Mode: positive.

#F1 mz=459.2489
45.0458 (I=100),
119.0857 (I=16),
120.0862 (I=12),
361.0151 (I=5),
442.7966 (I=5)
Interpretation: Unassigned. Observed at 44.0 min.

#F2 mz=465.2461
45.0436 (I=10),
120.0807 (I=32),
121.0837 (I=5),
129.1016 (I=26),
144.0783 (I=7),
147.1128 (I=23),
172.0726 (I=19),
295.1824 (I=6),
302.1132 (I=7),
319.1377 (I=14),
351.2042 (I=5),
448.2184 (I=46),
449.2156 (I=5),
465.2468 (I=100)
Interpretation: Ion C21H33N6O6+, likely [M+H]+ of C21H32N6O6; structure open. Class: Polypeptides. Confidence 0.95. Observed at 44.2 min.
Possible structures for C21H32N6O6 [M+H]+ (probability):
NCCCCC(NC(=O)C(Cc1ccccc1)NC(=O)CNC(=O)C(N)CC(N)=O)C(=O)O (in silico) (0.21)
something else (0.79)

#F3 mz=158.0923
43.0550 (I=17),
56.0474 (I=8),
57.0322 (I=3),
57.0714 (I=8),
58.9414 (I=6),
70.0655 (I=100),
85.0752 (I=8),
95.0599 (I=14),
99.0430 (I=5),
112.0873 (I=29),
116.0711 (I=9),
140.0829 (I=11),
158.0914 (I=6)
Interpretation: Ion C6H12N3O2+, likely [M+H]+ of C6H11N3O2; structure open. Class: Carboxylic acids and derivatives. Confidence 0.93. Observed at 45.2 min.
Possible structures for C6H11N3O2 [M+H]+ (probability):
2-amino-5-(cyanoamino)pentanoic acid, N#CNCCCC(N)C(=O)O (0.30)
NC1=NCCCC(C(=O)O)N1 (0.23)
2-amino-2-(propyliminomethylimino)acetic acid, CCCN=CN=C(N)C(=O)O (0.04)
something else (0.43)

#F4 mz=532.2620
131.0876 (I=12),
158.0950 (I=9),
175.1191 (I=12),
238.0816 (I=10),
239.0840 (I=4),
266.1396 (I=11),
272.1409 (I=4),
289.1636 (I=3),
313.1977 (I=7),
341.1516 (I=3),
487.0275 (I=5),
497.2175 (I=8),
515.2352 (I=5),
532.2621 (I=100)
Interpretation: Not annotated. Observed at 46.7 min.

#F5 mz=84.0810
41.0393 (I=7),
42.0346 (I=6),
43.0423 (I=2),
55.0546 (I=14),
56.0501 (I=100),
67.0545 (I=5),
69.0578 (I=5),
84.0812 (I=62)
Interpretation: The ion is C5H10N+. Confidence 1.00. Observed at 47.5 min.

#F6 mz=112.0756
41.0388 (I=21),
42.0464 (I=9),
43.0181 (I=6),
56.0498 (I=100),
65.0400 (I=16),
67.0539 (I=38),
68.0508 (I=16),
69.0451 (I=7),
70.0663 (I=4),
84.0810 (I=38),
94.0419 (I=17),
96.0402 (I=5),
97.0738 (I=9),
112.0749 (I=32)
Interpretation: Ion C6H10NO+, likely [M+H]+ of C6H9NO; structure open. Confidence 0.92. Observed at 47.6 min.
Possible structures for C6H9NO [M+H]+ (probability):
2,3,4,5-tetrahydropyridine-6-carbaldehyde, O=CC1=NCCCC1 (0.32)
1,2,3,4-tetrahydropyridine-5-carbaldehyde, O=CC1=CNCCC1 (0.08)
something else (0.60)

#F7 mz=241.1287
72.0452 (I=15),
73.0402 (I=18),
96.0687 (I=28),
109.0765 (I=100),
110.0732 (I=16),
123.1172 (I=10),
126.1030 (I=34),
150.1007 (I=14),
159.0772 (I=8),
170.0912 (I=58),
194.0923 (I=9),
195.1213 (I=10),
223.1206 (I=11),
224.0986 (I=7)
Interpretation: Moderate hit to Anserine, Cn1cncc1CC(NC(=O)CCN)C(=O)O; C10H16N4O3 as [M+H]+. The formula is firmer than the structure. (Organic acids and derivatives > Peptidomimetics). Observed at 47.7 min.

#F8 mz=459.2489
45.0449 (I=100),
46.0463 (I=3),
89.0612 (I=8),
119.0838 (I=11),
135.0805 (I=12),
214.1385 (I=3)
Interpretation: No confident match or formula. Observed at 54.1 min.

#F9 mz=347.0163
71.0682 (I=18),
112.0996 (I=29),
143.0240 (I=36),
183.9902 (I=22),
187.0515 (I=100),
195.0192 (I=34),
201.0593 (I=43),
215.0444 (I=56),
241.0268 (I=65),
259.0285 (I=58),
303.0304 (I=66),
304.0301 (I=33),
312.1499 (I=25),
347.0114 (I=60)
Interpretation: Unassigned. Observed at 55.1 min.

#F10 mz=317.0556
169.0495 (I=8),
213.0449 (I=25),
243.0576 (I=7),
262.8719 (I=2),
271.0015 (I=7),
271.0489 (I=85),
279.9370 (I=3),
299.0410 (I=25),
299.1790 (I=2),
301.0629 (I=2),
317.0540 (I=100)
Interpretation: Unknown. Observed at 55.4 min.

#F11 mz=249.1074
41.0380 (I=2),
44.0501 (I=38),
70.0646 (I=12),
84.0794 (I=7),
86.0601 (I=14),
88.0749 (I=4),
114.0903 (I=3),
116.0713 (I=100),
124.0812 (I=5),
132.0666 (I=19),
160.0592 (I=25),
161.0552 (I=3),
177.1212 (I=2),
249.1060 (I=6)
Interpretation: Ion C9H17N2O6+, likely [M+H]+ of C9H16N2O6; structure open. Class: Carboxylic acids and derivatives. Confidence 0.95. Observed at 58.4 min.
Possible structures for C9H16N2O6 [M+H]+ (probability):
2-[2-[bis(carboxymethyl)amino]ethyl-methylamino]acetic acid, CN(CCN(CC(=O)O)CC(=O)O)CC(=O)O (0.38)
CC(NCCN(CC(=O)O)CC(=O)O)C(=O)O (in silico) (0.03)
something else (0.59)

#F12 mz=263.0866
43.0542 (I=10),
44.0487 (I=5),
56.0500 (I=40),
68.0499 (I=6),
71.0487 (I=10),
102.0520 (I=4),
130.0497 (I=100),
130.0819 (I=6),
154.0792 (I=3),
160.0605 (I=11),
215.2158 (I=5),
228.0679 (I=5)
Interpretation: Ion C9H15N2O7+, likely [M+H]+ of C9H14N2O7; structure open. Class: Carboxylic acids and derivatives. Confidence 0.97. Observed at 58.6 min.
Possible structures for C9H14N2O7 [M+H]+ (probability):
O=CN(CCN(CC(=O)O)CC(=O)O)CC(=O)O (in silico) (0.16)
something else (0.84)

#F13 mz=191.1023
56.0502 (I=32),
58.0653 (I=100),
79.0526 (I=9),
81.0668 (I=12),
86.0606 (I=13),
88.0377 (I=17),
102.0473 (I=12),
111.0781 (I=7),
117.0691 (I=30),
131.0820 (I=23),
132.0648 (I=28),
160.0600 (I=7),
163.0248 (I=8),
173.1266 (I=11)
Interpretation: Ion C7H15N2O4+, likely [M+H]+ of C7H14N2O4; structure open. Class: Carboxylic acids and derivatives. Confidence 0.95. Observed at 58.7 min.

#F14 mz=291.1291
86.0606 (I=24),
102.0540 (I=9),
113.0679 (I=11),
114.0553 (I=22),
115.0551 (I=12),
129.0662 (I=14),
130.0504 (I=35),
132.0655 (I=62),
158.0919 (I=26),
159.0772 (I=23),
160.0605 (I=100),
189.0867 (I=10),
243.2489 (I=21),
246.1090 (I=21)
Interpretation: Ion C10H19N4O6+, likely [M+H]+ of C10H18N4O6; structure open. Class: Carboxylic acids and derivatives. Confidence 0.98. Observed at 58.7 min.
Possible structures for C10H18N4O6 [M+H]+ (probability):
NC(=O)CN(CCN(CC(=O)O)CC(=O)O)CC(N)=O (0.50)
NC(=O)CN(CCN(CC(N)=O)CC(=O)O)CC(=O)O (0.15)
NC(=O)CN(CCN(CNC=O)CC(=O)O)COC=O (0.04)
something else (0.31)

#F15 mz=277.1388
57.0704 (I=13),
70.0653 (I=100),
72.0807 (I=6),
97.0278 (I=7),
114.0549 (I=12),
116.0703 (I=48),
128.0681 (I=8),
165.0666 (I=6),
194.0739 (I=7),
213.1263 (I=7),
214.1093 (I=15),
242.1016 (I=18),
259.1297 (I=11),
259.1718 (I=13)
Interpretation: The ion is C11H21N2O6+. Class: Carboxylic acids and derivatives. Confidence 1.00. Observed at 60.4 min.
Possible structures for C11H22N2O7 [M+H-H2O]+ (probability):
NC(CCCNCC(=O)C(O)C(O)C(O)CO)C(=O)O (in silico) (0.13)
NC(CCCNCC1(O)OCC(O)C(O)C1O)C(=O)O (0.09)
NC(CCCNCC1(O)OC(CO)C(O)C1O)C(=O)O (in silico) (0.04)
NCCCC(NCC(=O)C(O)C(O)C(O)CO)C(=O)O (0.04)
something else (0.70)

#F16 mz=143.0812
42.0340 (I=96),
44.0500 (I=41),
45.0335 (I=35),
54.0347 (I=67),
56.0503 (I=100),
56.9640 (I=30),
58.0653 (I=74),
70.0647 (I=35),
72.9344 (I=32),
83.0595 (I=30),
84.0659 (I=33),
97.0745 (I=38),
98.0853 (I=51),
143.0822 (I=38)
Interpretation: The ion is C6H11N2O2+. Confidence 1.00. Observed at 62.7 min.

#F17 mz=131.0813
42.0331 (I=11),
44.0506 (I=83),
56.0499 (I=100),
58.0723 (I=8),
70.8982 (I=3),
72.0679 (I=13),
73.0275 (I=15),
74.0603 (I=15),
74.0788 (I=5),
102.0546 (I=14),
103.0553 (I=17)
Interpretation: Ion C5H11N2O2+, likely [M+H]+ of C5H10N2O2; structure open. Class: Carboxylic acids and derivatives. Confidence 0.96. Observed at 63.3 min.
Possible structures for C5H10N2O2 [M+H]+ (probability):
2-imidazolidin-1-ylacetic acid, O=C(O)CN1CCNC1 (0.33)
something else (0.67)

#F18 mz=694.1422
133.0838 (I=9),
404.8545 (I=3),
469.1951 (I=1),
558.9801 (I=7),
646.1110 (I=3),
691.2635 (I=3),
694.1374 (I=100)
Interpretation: No confident match or formula. Observed at 82.9 min.

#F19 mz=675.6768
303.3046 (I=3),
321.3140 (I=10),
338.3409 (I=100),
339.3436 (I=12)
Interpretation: The ion is C44H87N2O2+. Class: Fatty Acyls. Confidence 0.99. Observed at 102.1 min.

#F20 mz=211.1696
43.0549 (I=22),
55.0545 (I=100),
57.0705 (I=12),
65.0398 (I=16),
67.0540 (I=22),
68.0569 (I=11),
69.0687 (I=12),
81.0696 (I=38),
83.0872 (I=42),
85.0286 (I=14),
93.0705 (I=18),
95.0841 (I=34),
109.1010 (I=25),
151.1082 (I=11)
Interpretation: The ion is C13H23O2+. Confidence 1.00. Observed at 104.3 min.

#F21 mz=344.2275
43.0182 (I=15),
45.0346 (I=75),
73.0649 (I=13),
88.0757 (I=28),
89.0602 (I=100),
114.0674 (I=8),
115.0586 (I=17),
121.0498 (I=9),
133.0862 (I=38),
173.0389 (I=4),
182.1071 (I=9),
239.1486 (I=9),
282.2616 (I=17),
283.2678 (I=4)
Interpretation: The ion is C14H34NO8+. Class: Organooxygen compounds. Confidence 0.99. Observed at 106.6 min.

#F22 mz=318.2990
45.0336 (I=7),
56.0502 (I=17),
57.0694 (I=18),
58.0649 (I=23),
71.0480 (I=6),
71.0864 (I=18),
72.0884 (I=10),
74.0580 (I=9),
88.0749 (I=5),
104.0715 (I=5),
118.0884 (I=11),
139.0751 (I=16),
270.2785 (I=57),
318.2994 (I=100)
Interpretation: The ion is C18H40NO3+. Confidence 0.93. Observed at 106.9 min.
Possible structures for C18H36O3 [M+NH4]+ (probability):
2-hydroxyoctadecanoate, CCCCCCCCCCCCCCCCC(O)C(=O)O (0.13)
10(S)-Hydroxyoctadecanoic acid, CCCCCCCCC(O)CCCCCCCCC(=O)O (0.04)
something else (0.83)

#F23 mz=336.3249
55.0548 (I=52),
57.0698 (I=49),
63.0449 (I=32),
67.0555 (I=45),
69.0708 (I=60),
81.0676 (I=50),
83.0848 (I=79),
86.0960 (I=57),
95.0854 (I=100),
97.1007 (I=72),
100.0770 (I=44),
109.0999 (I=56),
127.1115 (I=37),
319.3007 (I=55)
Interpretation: The ion is C22H42NO+. Confidence 0.90. Observed at 108.7 min.

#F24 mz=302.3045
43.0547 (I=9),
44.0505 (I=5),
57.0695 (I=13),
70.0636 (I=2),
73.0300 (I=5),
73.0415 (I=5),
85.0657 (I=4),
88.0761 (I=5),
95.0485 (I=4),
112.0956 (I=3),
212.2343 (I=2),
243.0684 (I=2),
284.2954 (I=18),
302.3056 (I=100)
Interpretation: The ion is C18H40NO2+. Confidence 1.00. Observed at 109.7 min.
Possible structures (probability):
2,2'-(Tetradecylimino)diethanol, CCCCCCCCCCCCCCN(CCO)CCO as [M+H]+ (0.20)
stearic acid, CCCCCCCCCCCCCCCCCC(=O)O as [M+NH4]+ (0.04)
something else (0.76)

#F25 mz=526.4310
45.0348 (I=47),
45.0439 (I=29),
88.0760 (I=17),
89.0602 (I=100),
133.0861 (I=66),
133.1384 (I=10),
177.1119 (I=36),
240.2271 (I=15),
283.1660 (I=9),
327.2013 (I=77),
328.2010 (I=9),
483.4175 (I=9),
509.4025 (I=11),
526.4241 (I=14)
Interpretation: Ion C27H60NO8+, likely [M+NH4]+ of C27H56O8; structure open. Class: Organooxygen compounds. Confidence 0.92. Observed at 114.0 min.
Possible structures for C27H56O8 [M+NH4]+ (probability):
CCCCCCCC(CCCCC)OCCOCCOCCOCCOCCOCCOCCO (0.05)
CCCCCCCCCCCC(C)OCCOCCOCCOCCOCCOCCOCCO (in silico) (0.05)
something else (0.90)

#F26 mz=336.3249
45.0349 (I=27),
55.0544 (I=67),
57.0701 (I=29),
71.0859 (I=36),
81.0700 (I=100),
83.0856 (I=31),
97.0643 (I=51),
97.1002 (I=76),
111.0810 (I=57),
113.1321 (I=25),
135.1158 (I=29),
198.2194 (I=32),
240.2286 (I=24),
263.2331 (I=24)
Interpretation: Ion C22H42NO+, likely [M+H]+ of C22H41NO; structure open. Confidence 0.72. Observed at 114.1 min.

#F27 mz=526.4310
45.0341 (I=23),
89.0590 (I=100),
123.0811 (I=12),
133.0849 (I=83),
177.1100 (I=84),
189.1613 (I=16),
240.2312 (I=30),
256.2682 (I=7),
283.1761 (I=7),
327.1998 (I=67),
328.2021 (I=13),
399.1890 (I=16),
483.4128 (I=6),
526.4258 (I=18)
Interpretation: The ion is C27H60NO8+. Class: Organooxygen compounds. Confidence 0.99. Observed at 118.6 min.

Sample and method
Source: Homo sapiens
MS platform: 6545 Q-TOF LC/MS
Sample metadata: dose: 15 uL injection
Project: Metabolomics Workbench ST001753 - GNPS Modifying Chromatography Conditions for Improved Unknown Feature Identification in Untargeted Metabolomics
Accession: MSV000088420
